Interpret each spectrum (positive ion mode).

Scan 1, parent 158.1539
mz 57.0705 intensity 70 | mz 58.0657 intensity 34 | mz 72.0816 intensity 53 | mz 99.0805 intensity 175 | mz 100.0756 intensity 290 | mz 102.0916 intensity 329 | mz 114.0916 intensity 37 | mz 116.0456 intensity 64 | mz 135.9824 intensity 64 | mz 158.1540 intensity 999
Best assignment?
Ion formula C9H20NO+; adduct and structure open. Confidence 0.94. Retention 6.2 min.
Peak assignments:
m/z 57.0705 C4H9+
m/z 58.0657 C3H8N+
m/z 72.0816 C4H10N+
m/z 99.0805 C6H11O+
m/z 100.0756 C5H10NO+
m/z 102.0916 C5H12NO+
m/z 114.0916 C6H12NO+
m/z 158.1540 C9H20NO+ precursor

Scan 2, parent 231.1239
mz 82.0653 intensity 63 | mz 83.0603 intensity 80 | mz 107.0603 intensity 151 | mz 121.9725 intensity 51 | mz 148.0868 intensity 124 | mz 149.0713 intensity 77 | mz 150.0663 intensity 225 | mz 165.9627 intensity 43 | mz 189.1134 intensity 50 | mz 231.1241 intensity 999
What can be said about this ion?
Likely formula C12H14N4O ([M+H]+, ion C12H15N4O+). Confidence 0.95. Retention 6.3 min.
Ranked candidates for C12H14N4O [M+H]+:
Cc1cc(-n2c(C)nc(C)cc2=O)nc(C)n1 (in silico) 6%
Cc1cc(N2N=C(C3CC3)CC2=O)nc(C)n1 4%
something else 90%
Peak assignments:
m/z 82.0653 C5H8N+
m/z 83.0603 C4H7N2+
m/z 107.0603 C6H7N2+
m/z 148.0868 C8H10N3+
m/z 149.0713 C8H9N2O+
m/z 150.0663 C7H8N3O+
m/z 189.1134 C10H13N4+
m/z 231.1241 C12H15N4O+ precursor

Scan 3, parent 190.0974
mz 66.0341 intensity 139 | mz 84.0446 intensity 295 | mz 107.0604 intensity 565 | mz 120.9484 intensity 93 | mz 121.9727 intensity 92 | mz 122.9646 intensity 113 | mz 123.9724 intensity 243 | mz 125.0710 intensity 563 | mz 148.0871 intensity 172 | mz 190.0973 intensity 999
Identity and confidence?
Likely formula C10H11N3O ([M+H]+, ion C10H12N3O+). Confidence 0.92. Retention 6.5 min.
Ranked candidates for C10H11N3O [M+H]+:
Cc1cc(C)n2c(=O)cc(C)nc2n1 (in silico) 20%
something else 80%
Peak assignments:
m/z 66.0341 C4H4N+
m/z 84.0446 C4H6NO+
m/z 107.0604 C6H7N2+
m/z 125.0710 C6H9N2O+
m/z 148.0871 C8H10N3+
m/z 190.0973 C10H12N3O+ precursor

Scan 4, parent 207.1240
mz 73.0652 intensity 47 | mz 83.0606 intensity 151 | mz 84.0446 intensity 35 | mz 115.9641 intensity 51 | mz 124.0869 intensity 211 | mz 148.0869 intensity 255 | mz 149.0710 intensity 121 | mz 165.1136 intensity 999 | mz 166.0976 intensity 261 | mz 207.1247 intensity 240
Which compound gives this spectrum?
Likely formula C10H14N4O ([M+H]+, ion C10H15N4O+). Confidence 0.80. Retention 6.2 min.
Peak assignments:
m/z 73.0652 C4H9O+
m/z 83.0606 C4H7N2+
m/z 124.0869 C6H10N3+
m/z 148.0869 C8H10N3+
m/z 149.0710 C8H9N2O+
m/z 165.1136 C8H13N4+
m/z 166.0976 C8H12N3O+
m/z 207.1247 C10H15N4O+ precursor

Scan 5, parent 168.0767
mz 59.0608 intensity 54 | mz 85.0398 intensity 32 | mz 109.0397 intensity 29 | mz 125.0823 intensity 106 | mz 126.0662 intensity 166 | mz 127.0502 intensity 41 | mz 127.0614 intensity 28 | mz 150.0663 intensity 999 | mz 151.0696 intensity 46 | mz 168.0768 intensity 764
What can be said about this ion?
Likely formula C7H9N3O2 ([M+H]+, ion C7H10N3O2+). Confidence 0.96. Retention 6.3 min.
Ranked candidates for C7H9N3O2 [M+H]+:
N-(6-methoxypyrimidin-4-yl)acetamide, COc1cc(NC(C)=O)ncn1 6%
CC(=O)c1c(N)nc(C)[nH]c1=O (in silico) 4%
N-(2-methyl-6-oxo-1H-pyrimidin-4-yl)acetamide, CC(=O)Nc1cc(=O)[nH]c(C)n1 (in silico) 3%
something else 87%
Peak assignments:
m/z 59.0608 C2H7N2+
m/z 126.0662 C5H8N3O+
m/z 127.0502 C5H7N2O2+
m/z 150.0663 C7H8N3O+
m/z 168.0768 C7H10N3O2+ precursor

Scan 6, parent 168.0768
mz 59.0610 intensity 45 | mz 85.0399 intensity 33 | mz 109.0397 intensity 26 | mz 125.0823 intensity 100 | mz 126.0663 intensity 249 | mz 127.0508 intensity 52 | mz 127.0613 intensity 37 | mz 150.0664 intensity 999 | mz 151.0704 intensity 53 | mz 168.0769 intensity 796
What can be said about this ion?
Likely formula C7H9N3O2 ([M+H]+, ion C7H10N3O2+). Confidence 0.97. Retention 6.6 min.
Ranked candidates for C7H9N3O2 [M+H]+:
N-(6-methoxypyrimidin-4-yl)acetamide, COc1cc(NC(C)=O)ncn1 6%
CC(=O)c1c(N)nc(C)[nH]c1=O (in silico) 4%
N-(2-methyl-6-oxo-1H-pyrimidin-4-yl)acetamide, CC(=O)Nc1cc(=O)[nH]c(C)n1 (in silico) 3%
something else 87%
Peak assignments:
m/z 59.0610 C2H7N2+
m/z 126.0663 C5H8N3O+
m/z 127.0508 C5H7N2O2+
m/z 150.0664 C7H8N3O+
m/z 168.0769 C7H10N3O2+ precursor

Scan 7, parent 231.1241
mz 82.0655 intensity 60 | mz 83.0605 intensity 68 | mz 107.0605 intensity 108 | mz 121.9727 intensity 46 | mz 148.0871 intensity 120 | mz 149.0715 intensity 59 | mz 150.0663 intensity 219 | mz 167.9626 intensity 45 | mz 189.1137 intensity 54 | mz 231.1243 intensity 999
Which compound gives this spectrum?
Likely formula C12H14N4O ([M+H]+, ion C12H15N4O+). Confidence 0.95. Retention 6.6 min.
Ranked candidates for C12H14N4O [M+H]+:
Cc1cc(-n2c(C)nc(C)cc2=O)nc(C)n1 (in silico) 6%
Cc1cc(N2N=C(C3CC3)CC2=O)nc(C)n1 4%
something else 90%
Peak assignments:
m/z 82.0655 C5H8N+
m/z 83.0605 C4H7N2+
m/z 107.0605 C6H7N2+
m/z 148.0871 C8H10N3+
m/z 149.0715 C8H9N2O+
m/z 150.0663 C7H8N3O+
m/z 189.1137 C10H13N4+
m/z 231.1243 C12H15N4O+ precursor

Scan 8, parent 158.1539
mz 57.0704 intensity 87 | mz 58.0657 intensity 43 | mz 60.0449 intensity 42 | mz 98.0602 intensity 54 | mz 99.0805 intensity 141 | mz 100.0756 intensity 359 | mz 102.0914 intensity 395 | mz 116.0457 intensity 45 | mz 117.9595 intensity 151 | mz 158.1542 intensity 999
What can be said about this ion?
Likely formula C9H19NO ([M+H]+, ion C9H20NO+). Confidence 0.93. Retention 6.7 min.
Ranked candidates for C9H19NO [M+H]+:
N,N-dibutylformamide, CCCCN(C=O)CCCC 8%
N-heptylacetamide, CCCCCCCNC(C)=O 5%
3-methyl-N-propylpentanamide, CCCNC(=O)CC(C)CC 5%
something else 82%
Peak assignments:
m/z 57.0704 C4H9+
m/z 58.0657 C3H8N+
m/z 60.0449 C2H6NO+
m/z 99.0805 C6H11O+
m/z 100.0756 C5H10NO+
m/z 102.0914 C5H12NO+
m/z 158.1542 C9H20NO+ precursor

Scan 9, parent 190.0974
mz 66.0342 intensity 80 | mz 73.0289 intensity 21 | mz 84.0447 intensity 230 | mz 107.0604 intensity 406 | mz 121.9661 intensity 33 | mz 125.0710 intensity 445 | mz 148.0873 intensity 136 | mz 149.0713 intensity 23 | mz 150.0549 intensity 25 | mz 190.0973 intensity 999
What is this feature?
Likely formula C10H11N3O ([M+H]+, ion C10H12N3O+). Confidence 0.89. Retention 6.2 min.
Ranked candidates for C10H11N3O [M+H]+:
Cc1cc(C)n2c(=O)cc(C)nc2n1 (in silico) 20%
something else 80%
Peak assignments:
m/z 66.0342 C4H4N+
m/z 84.0447 C4H6NO+
m/z 107.0604 C6H7N2+
m/z 125.0710 C6H9N2O+
m/z 148.0873 C8H10N3+
m/z 149.0713 C8H9N2O+
m/z 190.0973 C10H12N3O+ precursor

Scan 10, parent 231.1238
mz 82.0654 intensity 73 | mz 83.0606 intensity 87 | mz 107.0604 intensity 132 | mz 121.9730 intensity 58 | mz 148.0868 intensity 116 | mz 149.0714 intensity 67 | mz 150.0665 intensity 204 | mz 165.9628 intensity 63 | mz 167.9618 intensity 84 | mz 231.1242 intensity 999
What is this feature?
Likely formula C12H14N4O ([M+H]+, ion C12H15N4O+). Confidence 0.95. Retention 6.4 min.
Ranked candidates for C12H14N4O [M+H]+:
Cc1cc(-n2c(C)nc(C)cc2=O)nc(C)n1 (in silico) 6%
Cc1cc(N2N=C(C3CC3)CC2=O)nc(C)n1 4%
something else 90%
Peak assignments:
m/z 82.0654 C5H8N+
m/z 83.0606 C4H7N2+
m/z 107.0604 C6H7N2+
m/z 148.0868 C8H10N3+
m/z 149.0714 C8H9N2O+
m/z 150.0665 C7H8N3O+
m/z 231.1242 C12H15N4O+ precursor

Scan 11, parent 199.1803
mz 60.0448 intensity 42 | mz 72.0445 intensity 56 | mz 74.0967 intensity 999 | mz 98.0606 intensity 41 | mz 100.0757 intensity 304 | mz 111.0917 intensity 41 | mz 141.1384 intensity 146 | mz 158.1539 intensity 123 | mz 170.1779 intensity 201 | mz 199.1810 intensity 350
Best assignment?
Likely formula C11H22N2O ([M+H]+, ion C11H23N2O+). Confidence 0.85. Retention 6.1 min.
Ranked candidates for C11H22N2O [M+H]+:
3-cyclohexyl-1,1-diethylurea, CCN(CC)C(=O)NC1CCCCC1 36%
something else 64%
Peak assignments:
m/z 60.0448 C2H6NO+
m/z 72.0445 C3H6NO+
m/z 74.0967 C4H12N+
m/z 98.0606 C5H8NO+
m/z 100.0757 C5H10NO+
m/z 111.0917 C6H11N2+
m/z 141.1384 C8H17N2+
m/z 158.1539 C9H20NO+
m/z 199.1810 C11H23N2O+ precursor

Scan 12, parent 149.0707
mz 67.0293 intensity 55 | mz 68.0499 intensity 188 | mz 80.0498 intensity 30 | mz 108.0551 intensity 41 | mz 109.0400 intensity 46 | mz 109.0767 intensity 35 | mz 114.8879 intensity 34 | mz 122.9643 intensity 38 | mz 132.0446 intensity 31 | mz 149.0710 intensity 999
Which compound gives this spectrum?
Ion formula C8H9N2O+; adduct and structure open. Confidence 0.99. Retention 6.5 min.
Peak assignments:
m/z 67.0293 C3H3N2+
m/z 68.0499 C4H6N+
m/z 80.0498 C5H6N+
m/z 109.0400 C5H5N2O+
m/z 132.0446 C8H6NO+
m/z 149.0710 C8H9N2O+ precursor

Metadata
MS platform: Q Exactive
Method: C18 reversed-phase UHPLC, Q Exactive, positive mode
Run type: blank
Project: EMP 500 Metabolomics
Keywords: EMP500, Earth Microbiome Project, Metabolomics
